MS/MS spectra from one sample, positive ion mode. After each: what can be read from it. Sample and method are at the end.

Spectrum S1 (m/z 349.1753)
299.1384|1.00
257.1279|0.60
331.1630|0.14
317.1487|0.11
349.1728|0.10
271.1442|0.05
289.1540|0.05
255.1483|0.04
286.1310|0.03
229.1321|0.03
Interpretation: Assigned ions: 317.1487 C17H21N2O4+, 299.1384 C17H19N2O3+, 271.1442 C16H19N2O2+, 257.1279 C15H17N2O2+. C18H25N2O5+; most likely C18H24N2O5 as [M+H]+. No structure assigned. (p = 0.86). Elutes at 12.0 min.

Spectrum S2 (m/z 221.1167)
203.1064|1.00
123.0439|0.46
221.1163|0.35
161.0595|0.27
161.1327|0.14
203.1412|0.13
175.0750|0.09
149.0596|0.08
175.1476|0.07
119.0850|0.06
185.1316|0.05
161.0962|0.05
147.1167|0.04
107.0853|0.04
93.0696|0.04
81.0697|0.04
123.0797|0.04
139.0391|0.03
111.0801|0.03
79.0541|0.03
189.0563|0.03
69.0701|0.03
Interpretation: Fragment formulas: 203.1064 C13H15O2+, 175.0750 C11H11O2+, 161.0595 C10H9O2+, 123.0439 C7H7O2+. Composition C13H17O3+; not identified further. (p = 0.99). Elutes at 11.8 min.

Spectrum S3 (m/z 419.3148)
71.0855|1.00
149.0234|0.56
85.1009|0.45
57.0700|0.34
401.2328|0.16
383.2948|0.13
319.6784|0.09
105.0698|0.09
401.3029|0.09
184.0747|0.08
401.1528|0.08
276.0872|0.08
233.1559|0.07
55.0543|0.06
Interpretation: Composition C26H43O4+; not identified further. Class: Benzene and substituted derivatives. (p = 1.00). Elutes at 12.0 min.

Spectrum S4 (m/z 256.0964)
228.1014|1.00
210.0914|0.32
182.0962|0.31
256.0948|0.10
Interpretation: C15H14NO3+; most likely C15H13NO3 as [M+H]+. No structure assigned. (p = 0.79). Elutes at 12.1 min.
Candidates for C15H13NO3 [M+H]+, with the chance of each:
  31% O=Cc1ccc2n1C(Cc1ccccc1)C(=O)OC2
  69% none of these

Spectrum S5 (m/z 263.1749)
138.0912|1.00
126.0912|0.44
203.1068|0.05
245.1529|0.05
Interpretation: Composition C15H23N2O2+; not identified further. (p = 0.92). Elutes at 11.9 min.

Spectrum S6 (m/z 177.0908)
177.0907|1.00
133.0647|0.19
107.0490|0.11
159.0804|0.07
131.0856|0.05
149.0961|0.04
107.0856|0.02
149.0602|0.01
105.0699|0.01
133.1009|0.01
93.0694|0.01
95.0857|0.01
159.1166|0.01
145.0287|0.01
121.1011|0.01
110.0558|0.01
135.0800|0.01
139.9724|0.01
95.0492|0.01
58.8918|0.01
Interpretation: Composition C11H13O2+; not identified further. (p = 1.00). Elutes at 12.1 min.
Candidates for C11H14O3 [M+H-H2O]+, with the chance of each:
  13% 5-(4-hydroxyphenyl) valeric acid, O=C(O)CCCCc1ccc(O)cc1
  12% 5-(3-hydroxyphenyl)pentanoic Acid, O=C(O)CCCCc1cccc(O)c1
  75% none of these

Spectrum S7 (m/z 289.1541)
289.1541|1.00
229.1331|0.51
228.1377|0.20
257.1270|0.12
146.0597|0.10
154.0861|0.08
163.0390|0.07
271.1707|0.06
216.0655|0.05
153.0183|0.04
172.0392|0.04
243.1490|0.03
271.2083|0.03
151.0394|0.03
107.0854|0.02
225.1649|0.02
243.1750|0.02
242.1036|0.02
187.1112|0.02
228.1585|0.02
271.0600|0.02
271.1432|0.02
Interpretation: Peaks explained: 257.1270 C15H17N2O2+, 229.1331 C14H17N2O+, 228.1377 C15H18NO+, 163.0390 C9H7O3+, 154.0861 C8H12NO2+, 146.0597 C9H8NO+. C16H21N2O3+; most likely C16H20N2O3 as [M+H]+. No structure assigned. (p = 0.72). Elutes at 12.0 min.

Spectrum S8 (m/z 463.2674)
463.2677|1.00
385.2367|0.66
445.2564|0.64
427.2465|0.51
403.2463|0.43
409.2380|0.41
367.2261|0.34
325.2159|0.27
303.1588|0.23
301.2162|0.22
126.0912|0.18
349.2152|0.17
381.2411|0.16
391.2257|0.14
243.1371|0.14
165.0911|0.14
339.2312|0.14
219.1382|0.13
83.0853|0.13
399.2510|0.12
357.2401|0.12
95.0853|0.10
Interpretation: Tentative composition C26H39O7+. (p = 0.78). Elutes at 12.0 min.

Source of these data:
Species: Homo sapiens
This injection: extract: wet; treatment: omnivore diet; material: stool; method: LC-MS/MS positive, data-dependent MS2 setting IE2
Data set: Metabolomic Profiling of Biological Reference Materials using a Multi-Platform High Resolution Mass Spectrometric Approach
Tags: Metabolomics, Biofluid
